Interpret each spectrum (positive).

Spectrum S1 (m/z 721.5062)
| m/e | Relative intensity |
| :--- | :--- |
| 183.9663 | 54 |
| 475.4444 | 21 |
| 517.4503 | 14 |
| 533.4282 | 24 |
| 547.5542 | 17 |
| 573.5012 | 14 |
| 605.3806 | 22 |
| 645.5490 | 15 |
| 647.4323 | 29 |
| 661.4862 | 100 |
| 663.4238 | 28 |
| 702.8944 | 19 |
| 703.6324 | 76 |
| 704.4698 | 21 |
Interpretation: Unknown. Retention 84.5 min.

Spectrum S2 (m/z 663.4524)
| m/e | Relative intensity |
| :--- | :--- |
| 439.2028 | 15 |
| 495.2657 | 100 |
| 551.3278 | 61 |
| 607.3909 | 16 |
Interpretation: [M+H]+ of Tris(2,4-di-tert-butylphenyl)phosphate (C42H63O4P); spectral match. CC(C)(C)c1ccc(OP(=O)(Oc2ccc(C(C)(C)C)cc2C(C)(C)C)Oc2ccc(C(C)(C)C)cc2C(C)(C)C)c(C(C)(C)C)c1. Retention 84.5 min.
Annotated peaks: 439.2028: C26H32O4P+; 495.2657: C30H40O4P+; 551.3278: C34H48O4P+; 607.3909: C38H56O4P+ (loss of C4H8)

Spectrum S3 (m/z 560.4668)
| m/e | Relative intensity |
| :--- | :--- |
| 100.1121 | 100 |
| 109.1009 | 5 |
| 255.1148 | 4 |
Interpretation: Ion formula C35H62NO4+; adduct and structure open. Retention 84.6 min.
Annotated peaks: 100.1121: C6H14N+; 109.1009: C8H13+

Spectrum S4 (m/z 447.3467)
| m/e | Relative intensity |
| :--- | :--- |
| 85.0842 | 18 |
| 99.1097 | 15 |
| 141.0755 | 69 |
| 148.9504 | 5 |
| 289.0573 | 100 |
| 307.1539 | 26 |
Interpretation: Unassigned. Retention 87.2 min.

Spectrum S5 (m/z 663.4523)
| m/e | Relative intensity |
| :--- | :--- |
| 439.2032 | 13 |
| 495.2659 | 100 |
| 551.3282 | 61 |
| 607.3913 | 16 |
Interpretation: Level 2: Tris(2,4-di-tert-butylphenyl)phosphate | C42H63O4P | [M+H]+ | CC(C)(C)c1ccc(OP(=O)(Oc2ccc(C(C)(C)C)cc2C(C)(C)C)Oc2ccc(C(C)(C)C)cc2C(C)(C)C)c(C(C)(C)C)c1. Retention 88.7 min.
Annotated peaks: 439.2032: C26H32O4P+; 495.2659: C30H40O4P+; 551.3282: C34H48O4P+; 607.3913: C38H56O4P+ (loss of C4H8)

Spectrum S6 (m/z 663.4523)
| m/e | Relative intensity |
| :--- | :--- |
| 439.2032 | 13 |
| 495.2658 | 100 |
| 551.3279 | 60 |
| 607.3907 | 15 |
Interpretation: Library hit: Tris(2,4-di-tert-butylphenyl)phosphate; C42H63O4P; [M+H]+; c1c(C(C)(C)C)ccc(OP(=O)(Oc2ccc(C(C)(C)C)cc2C(C)(C)C)Oc2ccc(C(C)(C)C)cc2C(C)(C)C)c1C(C)(C)C. Retention 89.7 min.
Annotated peaks: 439.2032: C26H32O4P+; 495.2658: C30H40O4P+; 551.3279: C34H48O4P+; 607.3907: C38H56O4P+ (loss of C4H8)

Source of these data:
Species: Mus musculus
MS platform: LTQ Orbitrap Velos Pro
Study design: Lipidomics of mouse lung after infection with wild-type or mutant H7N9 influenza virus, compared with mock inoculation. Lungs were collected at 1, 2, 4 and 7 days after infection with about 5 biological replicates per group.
Sample: material: lung; method: lipidomics LC-MS/MS positive mode, LTQ Orbitrap Velos Pro; time: 4 days
Project: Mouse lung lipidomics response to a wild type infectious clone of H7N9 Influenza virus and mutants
